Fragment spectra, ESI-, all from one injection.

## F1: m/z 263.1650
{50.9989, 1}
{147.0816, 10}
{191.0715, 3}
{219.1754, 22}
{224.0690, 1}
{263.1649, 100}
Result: Likely formula C16H24O3 ([M-H]-, ion C16H23O3-). Likely class: Benzene and substituted derivatives. Elutes at 8.5 min. Collision energy 40.
Chance of each structure for C16H24O3 [M-H]-: Cc1cc(C(C)(C)CC(C)(C)C)cc(C(=O)O)c1O 13%; none of these 87%
Peak assignments: 147.0816: C10H11O- (C6H12O2 lost); 191.0715: C11H11O3- (C5H12 lost); 219.1754: C15H23O- (CO2 lost); 263.1649: precursor

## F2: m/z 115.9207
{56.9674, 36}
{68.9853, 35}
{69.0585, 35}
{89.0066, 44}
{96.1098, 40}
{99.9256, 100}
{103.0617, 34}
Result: Unknown. Elutes at 8.5 min. Collision energy 40.

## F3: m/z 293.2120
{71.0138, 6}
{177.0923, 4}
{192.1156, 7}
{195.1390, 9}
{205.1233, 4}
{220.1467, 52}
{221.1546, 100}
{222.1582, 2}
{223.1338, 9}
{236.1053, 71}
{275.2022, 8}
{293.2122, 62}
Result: Likely formula C18H30O3 ([M-H]-, ion C18H29O3-). Elutes at 8.7 min. Collision energy 40.
Peak assignments: 71.0138: C3H3O2-; 177.0923: C11H13O2- (C7H16O lost); 195.1390: C12H19O2- (C6H10O lost); 220.1467: C14H20O2-•; 221.1546: C14H21O2- (C4H8O lost); 223.1338: C13H19O3- (C5H10 lost); 275.2022: C18H27O2- (H2O lost); 293.2122: precursor

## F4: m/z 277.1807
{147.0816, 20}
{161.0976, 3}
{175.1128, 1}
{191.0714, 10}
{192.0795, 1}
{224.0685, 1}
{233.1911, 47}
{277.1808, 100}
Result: Likely formula C17H26O3 ([M-H]-, ion C17H25O3-). Likely class: Benzene and substituted derivatives. Elutes at 8.9 min. Collision energy 40.
Peak assignments: 147.0816: C10H11O- (C7H14O2 lost); 161.0976: C11H13O- (C6H12O2 lost); 191.0714: C11H11O3- (C6H14 lost); 233.1911: C16H25O- (CO2 lost); 277.1808: precursor

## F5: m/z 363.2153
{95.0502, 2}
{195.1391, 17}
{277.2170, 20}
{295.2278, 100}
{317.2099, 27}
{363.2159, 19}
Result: The ion is C19H32NaO5-. Likely class: Fatty Acyls. This ion alone may not settle the call. Elutes at 8.9 min. Collision energy 40.
Peak assignments: 195.1391: C12H19O2- (C7H13NaO3 lost); 277.2170: C18H29O2- (CH3NaO3 lost); 295.2278: C18H31O3- (CHNaO2 lost); 317.2099: C18H30NaO3- (CH2O2 lost); 363.2159: precursor

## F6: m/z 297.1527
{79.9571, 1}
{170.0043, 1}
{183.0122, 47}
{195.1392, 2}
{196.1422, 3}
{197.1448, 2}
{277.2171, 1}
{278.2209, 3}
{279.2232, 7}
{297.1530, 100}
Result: Likely formula C16H26O3S ([M-H]-, ion C16H25O3S-). Likely class: Benzene and substituted derivatives. Elutes at 8.9 min. Collision energy 40.
Chance of each structure for C16H26O3S [M-H]-: 4-decylbenzenesulfonic acid, CCCCCCCCCCc1ccc(S(=O)(=O)O)cc1 7%; 4-decan-3-ylbenzenesulfonic acid, CCCCCCCC(CC)c1ccc(S(=O)(=O)O)cc1 5%; C10-LAS, CCCCCCC(CCC)c1ccc(S(=O)(=O)O)cc1 4%; none of these 84%
Peak assignments: 183.0122: C8H7O3S- (C8H18 lost); 297.1530: precursor

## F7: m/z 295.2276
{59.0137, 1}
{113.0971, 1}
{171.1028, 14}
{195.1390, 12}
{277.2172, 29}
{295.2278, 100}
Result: The ion is C18H31O3-. Likely class: Fatty Acyls. Elutes at 9.0 min. Collision energy 40.
Peak assignments: 113.0971: C7H13O- (C11H18O2 lost); 171.1028: C9H15O3- (C9H16 lost); 195.1390: C12H19O2- (C6H12O lost); 277.2172: C18H29O2- (H2O lost); 295.2278: precursor

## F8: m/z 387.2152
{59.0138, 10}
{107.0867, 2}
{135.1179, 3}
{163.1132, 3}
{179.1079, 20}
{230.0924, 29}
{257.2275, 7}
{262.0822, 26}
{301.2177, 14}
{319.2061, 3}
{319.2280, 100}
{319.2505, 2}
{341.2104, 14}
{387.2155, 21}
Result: The ion is C21H32NaO5-. This ion alone may not settle the call. Elutes at 9.1 min. Collision energy 40.
Peak assignments: 59.0138: C2H3O2-; 179.1079: C11H15O2-; 230.0924: C12H15NaO3-•; 257.2275: C19H29- (C2H3NaO5 lost); 262.0822: C12H15NaO5-•; 301.2177: C20H29O2- (CH3NaO3 lost); 319.2280: C20H31O3- (CHNaO2 lost); 341.2104: C20H30NaO3- (CH2O2 lost); 387.2155: precursor

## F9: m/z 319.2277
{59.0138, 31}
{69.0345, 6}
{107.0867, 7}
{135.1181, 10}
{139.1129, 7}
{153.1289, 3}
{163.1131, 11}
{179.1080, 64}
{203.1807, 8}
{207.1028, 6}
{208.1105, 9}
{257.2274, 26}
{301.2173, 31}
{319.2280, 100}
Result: C20H32O3, seen as [M-H]-: FA 20:4;O. The places of the oxygens and of any double bond are not determined. (fatty acid) Co-elutes with F8, which gives this ion as a fragment: possibly formed in the source. Elutes at 9.1 min. Collision energy 40.
Peak assignments: 59.0138: C2H3O2-; 69.0345: C4H5O-; 107.0867: C8H11-; 135.1181: C10H15- (C10H16O3 lost); 139.1129: C9H15O- (C11H16O2 lost); 153.1289: C10H17O- (C10H14O2 lost); 163.1131: C11H15O- (C9H16O2 lost); 179.1080: C11H15O2- (C9H16O lost); 203.1807: C15H23- (C5H8O3 lost); 207.1028: C12H15O3- (C8H16 lost); 208.1105: C12H16O3-•; 257.2274: C19H29- (CH2O3 lost); 301.2173: C20H29O2- (H2O lost); 319.2280: precursor

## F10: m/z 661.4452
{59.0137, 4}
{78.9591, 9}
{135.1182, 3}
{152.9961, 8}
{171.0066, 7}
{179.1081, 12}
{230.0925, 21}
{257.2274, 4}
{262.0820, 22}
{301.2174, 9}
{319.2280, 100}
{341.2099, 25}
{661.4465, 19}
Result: Best ion formula, uncertain: C35H66O9P-. Elutes at 9.1 min. Collision energy 40.
Peak assignments: 78.9591: O3P-; 152.9961: C3H6O5P-; 171.0066: C3H8O6P-; 179.1081: C11H15O2-; 301.2174: C20H29O2-; 319.2280: C20H31O3-; 341.2099: C15H34O6P-; 661.4465: precursor

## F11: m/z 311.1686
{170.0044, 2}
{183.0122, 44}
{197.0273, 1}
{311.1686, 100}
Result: Likely formula C17H28O3S ([M-H]-, ion C17H27O3S-). Likely class: Benzene and substituted derivatives. Elutes at 9.2 min. Collision energy 40.
Chance of each structure for C17H28O3S [M-H]-: 4-undecan-3-ylbenzenesulfonic acid, CCCCCCCCC(CC)c1ccc(S(=O)(=O)O)cc1 13%; 4-undecan-6-ylbenzenesulfonic acid, CCCCCC(CCCCC)c1ccc(S(=O)(=O)O)cc1 11%; C11-LAS, CCCCCCC(CCCC)c1ccc(S(=O)(=O)O)cc1 7%; 4-undecan-2-ylbenzenesulfonic acid, CCCCCCCCCC(C)c1ccc(S(=O)(=O)O)cc1 7%; none of these 62%
Peak assignments: 183.0122: C8H7O3S- (C9H20 lost); 311.1686: precursor

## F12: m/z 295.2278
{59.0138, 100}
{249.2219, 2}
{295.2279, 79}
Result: Best ion formula, uncertain: C18H31O3-. Elutes at 9.4 min. Collision energy 40.
Peak assignments: 59.0138: C2H3O2-; 295.2279: precursor

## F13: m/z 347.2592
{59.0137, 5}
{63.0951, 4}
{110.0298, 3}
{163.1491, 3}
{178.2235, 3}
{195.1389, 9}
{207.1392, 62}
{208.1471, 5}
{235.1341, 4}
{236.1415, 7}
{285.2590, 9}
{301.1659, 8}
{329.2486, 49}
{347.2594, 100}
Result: Likely formula C22H36O3 ([M-H]-, ion C22H35O3-). Likely class: Fatty Acyls. Elutes at 9.5 min. Collision energy 40.
Peak assignments: 59.0137: C2H3O2-; 163.1491: C12H19- (C10H16O3 lost); 195.1389: C12H19O2- (C10H16O lost); 207.1392: C13H19O2- (C9H16O lost); 235.1341: C14H19O3- (C8H16 lost); 236.1415: C14H20O3-•; 285.2590: C21H33- (CH2O3 lost); 329.2486: C22H33O2- (H2O lost); 347.2594: precursor

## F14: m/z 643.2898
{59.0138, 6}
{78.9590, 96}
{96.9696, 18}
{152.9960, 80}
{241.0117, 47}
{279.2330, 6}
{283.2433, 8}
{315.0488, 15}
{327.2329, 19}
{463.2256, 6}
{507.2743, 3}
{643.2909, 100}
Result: Fragments are those of a lysophosphatidylinositol. Mass fits LPI 22:6, C31H49O12P, as [M-H]-. Double-bond position and branching are not determined. Elutes at 9.5 min. Collision energy 40.
Peak assignments: 59.0138: C2H3O2-; 78.9590: O3P-; 96.9696: H2O4P-; 152.9960: C3H6O5P-; 241.0117: C6H10O8P-; 279.2330: C18H31O2-; 283.2433: C21H31-; 315.0488: C9H16O10P-; 327.2329: C22H31O2-; 463.2256: C25H36O6P- (C6H12O6 lost); 643.2909: precursor

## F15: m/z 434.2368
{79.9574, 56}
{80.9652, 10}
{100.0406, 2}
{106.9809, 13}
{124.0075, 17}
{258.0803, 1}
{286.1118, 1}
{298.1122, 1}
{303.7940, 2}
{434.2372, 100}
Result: The ion is C24H36NO4S-. Likely class: Fatty Acyls. Elutes at 9.5 min. Collision energy 40.
Peak assignments: 80.9652: HO3S-; 106.9809: C2H3O3S-; 124.0075: C2H6NO3S-; 434.2372: precursor

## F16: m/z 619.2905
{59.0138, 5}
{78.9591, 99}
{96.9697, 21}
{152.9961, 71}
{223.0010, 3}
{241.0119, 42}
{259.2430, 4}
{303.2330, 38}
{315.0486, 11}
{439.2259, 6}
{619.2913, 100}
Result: Fragments are those of a lysophosphatidylinositol. Mass fits LPI 20:4, C29H49O12P, as [M-H]-. Elutes at 9.5 min. Collision energy 40.
Peak assignments: 59.0138: C2H3O2-; 78.9591: O3P-; 96.9697: H2O4P-; 152.9961: C3H6O5P-; 241.0119: C6H10O8P-; 303.2330: C20H31O2-; 315.0486: C9H16O10P-; 439.2259: C23H36O6P- (C6H12O6 lost); 619.2913: precursor

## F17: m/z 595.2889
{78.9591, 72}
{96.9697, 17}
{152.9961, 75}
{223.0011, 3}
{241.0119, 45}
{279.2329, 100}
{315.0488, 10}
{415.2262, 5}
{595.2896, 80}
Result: lysophosphatidylinositol; LPI 18:2; C27H49O12P; [M-H]-. Double-bond position and branching are not determined. Elutes at 9.5 min. Collision energy 40.
Peak assignments: 78.9591: O3P-; 96.9697: H2O4P-; 152.9961: C3H6O5P-; 241.0119: C6H10O8P-; 279.2329: C18H31O2-; 315.0488: C9H16O10P-; 415.2262: C21H36O6P- (C6H12O6 lost); 595.2896: precursor

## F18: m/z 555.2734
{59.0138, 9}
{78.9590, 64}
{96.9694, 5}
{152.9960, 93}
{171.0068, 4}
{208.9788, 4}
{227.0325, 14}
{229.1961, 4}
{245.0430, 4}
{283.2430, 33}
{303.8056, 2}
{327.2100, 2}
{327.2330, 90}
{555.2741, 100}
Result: Lipid: LPG 22:6 (C28H45O9P, [M-H]-). Elutes at 9.5 min. Collision energy 40.
Peak assignments: 59.0138: C2H3O2-; 78.9590: O3P-; 96.9694: H2O4P-; 152.9960: C3H6O5P-; 171.0068: C3H8O6P-; 227.0325: C6H12O7P-; 229.1961: C17H25-; 245.0430: C6H14O8P-; 283.2430: C21H31-; 327.2330: C22H31O2-; 555.2741: precursor

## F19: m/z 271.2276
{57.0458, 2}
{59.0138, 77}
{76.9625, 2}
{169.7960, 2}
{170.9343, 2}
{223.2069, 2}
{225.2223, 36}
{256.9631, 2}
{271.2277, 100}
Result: The ion is C16H31O3-. Elutes at 9.6 min. Collision energy 40.
Peak assignments: 59.0138: C2H3O2-; 225.2223: C15H29O- (CH2O2 lost); 271.2277: precursor

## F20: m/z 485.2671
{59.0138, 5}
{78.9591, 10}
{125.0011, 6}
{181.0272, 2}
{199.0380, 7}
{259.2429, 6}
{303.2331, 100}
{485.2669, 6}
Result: Likely formula C25H43O7P ([M-H]-, ion C25H42O7P-). Elutes at 9.7 min. Collision energy 40.
Chance of each structure for C25H43O7P [M-H]-: CCCCCC=CCC=CCC=CCC=CCCCC(=O)OCC(O)COP(=O)(O)OCC (in silico) 10%; CCCCCC=CCC=CCC=CCC=CCCCC(=O)OC(CO)COP(=O)(O)OCC (in silico) 7%; none of these 83%
Peak assignments: 59.0138: C2H3O2-; 78.9591: O3P-; 125.0011: C2H6O4P-; 199.0380: C5H12O6P-; 259.2429: C19H31-; 303.2331: C20H31O2- (C5H11O5P lost); 485.2669: precursor

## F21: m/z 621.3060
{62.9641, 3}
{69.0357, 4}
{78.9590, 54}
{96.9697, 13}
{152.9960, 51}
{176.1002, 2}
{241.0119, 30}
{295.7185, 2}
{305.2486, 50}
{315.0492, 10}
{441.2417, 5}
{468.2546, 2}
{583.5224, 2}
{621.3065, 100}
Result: Fragments are those of a lysophosphatidylinositol. Mass fits LPI 20:3, C29H51O12P, as [M-H]-. Elutes at 9.7 min. Collision energy 40.
Peak assignments: 78.9590: O3P-; 96.9697: H2O4P-; 152.9960: C3H6O5P-; 241.0119: C6H10O8P-; 305.2486: C20H33O2-; 315.0492: C9H16O10P-; 441.2417: C23H38O6P- (C6H12O6 lost); 621.3065: precursor

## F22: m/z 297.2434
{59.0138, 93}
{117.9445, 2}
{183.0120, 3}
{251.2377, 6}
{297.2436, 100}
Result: The ion is C18H33O3-. Likely class: Fatty Acyls. Elutes at 9.7 min. Collision energy 40.
Peak assignments: 59.0138: C2H3O2-; 251.2377: C17H31O- (CH2O2 lost); 297.2436: precursor

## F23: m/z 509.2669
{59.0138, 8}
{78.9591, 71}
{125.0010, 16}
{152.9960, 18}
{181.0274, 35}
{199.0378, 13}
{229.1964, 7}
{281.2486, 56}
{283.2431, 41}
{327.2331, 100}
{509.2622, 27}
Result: Best ion formula, uncertain: C27H42O7P-. Elutes at 9.7 min. Collision energy 40.
Peak assignments: 59.0138: C2H3O2-; 78.9591: O3P-; 125.0010: C2H6O4P-; 152.9960: C3H6O5P-; 181.0274: C5H10O5P-; 199.0378: C5H12O6P-; 229.1964: C17H25-; 281.2486: C18H33O2-; 283.2431: C21H31-; 327.2331: C22H31O2- (C5H11O5P lost); 509.2622: precursor

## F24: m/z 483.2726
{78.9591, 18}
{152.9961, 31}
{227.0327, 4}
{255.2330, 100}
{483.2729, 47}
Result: Fragments are those of a lysophosphatidylglycerol. Mass fits LPG 16:0, C22H45O9P, as [M-H]-. Elutes at 9.7 min. Collision energy 40.
Peak assignments: 78.9591: O3P-; 152.9961: C3H6O5P-; 227.0327: C6H12O7P-; 255.2330: C16H31O2-; 483.2729: precursor

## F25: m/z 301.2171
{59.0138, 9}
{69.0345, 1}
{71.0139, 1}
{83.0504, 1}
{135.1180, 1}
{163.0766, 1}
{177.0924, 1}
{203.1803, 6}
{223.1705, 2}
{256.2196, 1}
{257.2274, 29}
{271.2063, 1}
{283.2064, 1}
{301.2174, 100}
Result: Level 3: C20H30O2 | [M-H]- | FA 20:5 or isomer. Elutes at 9.8 min. Collision energy 40.
Peak assignments: 59.0138: C2H3O2-; 83.0504: C5H7O-; 135.1180: C10H15- (C10H14O2 lost); 203.1803: C15H23- (C5H6O2 lost); 257.2274: C19H29- (CO2 lost); 301.2174: precursor

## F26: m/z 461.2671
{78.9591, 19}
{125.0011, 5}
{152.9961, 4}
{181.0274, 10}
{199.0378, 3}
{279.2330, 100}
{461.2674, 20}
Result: Likely formula C23H43O7P ([M-H]-, ion C23H42O7P-). Likely class: Glycerophospholipids. Elutes at 9.8 min. Collision energy 40.
Chance of each structure for C23H43O7P [M-H]-: CCCCCC=CCC=CCCCCCCCC(=O)OCC(O)COP(=O)(O)OCC 50%; CCCCCC=CCC=CCCCCCCCC(=O)OC(CO)COP(=O)(O)OCC (in silico) 4%; none of these 46%
Peak assignments: 78.9591: O3P-; 125.0011: C2H6O4P-; 181.0274: C5H10O5P-; 279.2330: C18H31O2- (C5H11O5P lost); 461.2674: precursor

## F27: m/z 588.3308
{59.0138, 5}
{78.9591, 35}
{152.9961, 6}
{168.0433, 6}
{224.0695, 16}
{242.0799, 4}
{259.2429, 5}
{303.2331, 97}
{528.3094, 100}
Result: lysophosphatidylcholine; LPC 20:4; C28H50NO7P; [M+HCOO]-. Elutes at 9.8 min. Collision energy 40.
Peak assignments: 59.0138: C2H3O2-; 78.9591: O3P-; 152.9961: C3H6O5P-; 168.0433: C4H11NO4P-; 224.0695: C7H15NO5P-; 242.0799: C7H17NO6P-; 259.2429: C19H31-; 303.2331: C20H31O2-; 528.3094: C27H47NO7P- (C2H4O2 lost)

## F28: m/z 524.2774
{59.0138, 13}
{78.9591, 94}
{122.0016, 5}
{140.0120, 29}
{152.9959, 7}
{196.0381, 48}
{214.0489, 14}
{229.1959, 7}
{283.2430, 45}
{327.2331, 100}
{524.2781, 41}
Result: lysophosphatidylethanolamine; LPE 22:6; C27H44NO7P; [M-H]-. Double-bond position and branching are not determined. Elutes at 9.8 min. Collision energy 40.
Peak assignments: 59.0138: C2H3O2-; 78.9591: O3P-; 122.0016: C2H5NO3P-; 140.0120: C2H7NO4P-; 152.9959: C3H6O5P-; 196.0381: C5H11NO5P-; 214.0489: C5H13NO6P-; 229.1959: C17H25-; 283.2430: C21H31-; 327.2331: C22H31O2- (C5H12NO5P lost); 524.2781: precursor

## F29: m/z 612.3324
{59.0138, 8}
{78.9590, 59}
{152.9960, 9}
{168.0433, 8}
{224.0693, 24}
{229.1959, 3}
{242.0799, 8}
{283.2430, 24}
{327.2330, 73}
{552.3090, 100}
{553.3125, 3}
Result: Fragments are those of a lysophosphatidylcholine. Mass fits LPC 22:6, C30H50NO7P, as [M+HCOO]-. Elutes at 9.8 min. Collision energy 40.
Peak assignments: 59.0138: C2H3O2-; 78.9590: O3P-; 152.9960: C3H6O5P-; 168.0433: C4H11NO4P-; 224.0693: C7H15NO5P-; 242.0799: C7H17NO6P-; 283.2430: C21H31-; 327.2330: C22H31O2-; 552.3090: C29H47NO7P- (C2H4O2 lost)

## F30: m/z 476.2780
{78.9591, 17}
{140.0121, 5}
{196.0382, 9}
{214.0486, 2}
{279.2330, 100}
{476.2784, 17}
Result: [M-H]- of LPE 18:2, C23H44NO7P (rule-based lipid annotation). Elutes at 9.8 min. Collision energy 40.
Peak assignments: 78.9591: O3P-; 140.0121: C2H7NO4P-; 196.0382: C5H11NO5P-; 279.2330: C18H31O2- (C5H12NO5P lost); 476.2784: precursor

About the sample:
Species: Homo sapiens
Instrument: Thermo Q Exactive HF-X Orbitrap
Preparation in this study: Cells extracted with methanol:acetonitrile:water (2:2:1), dried, reconstituted in 50% methanol; UPLC BEH C18, positive and negative ESI, Q Exactive HF-X, full scan 70-1050 m/z with data-dependent MS/MS.
This injection: treatment: beta-glucan plus physiologic carbon sources; method: reversed phase C18, negative mode; material: monocytes (cultured cells); sample source: Cultured cells
Dataset: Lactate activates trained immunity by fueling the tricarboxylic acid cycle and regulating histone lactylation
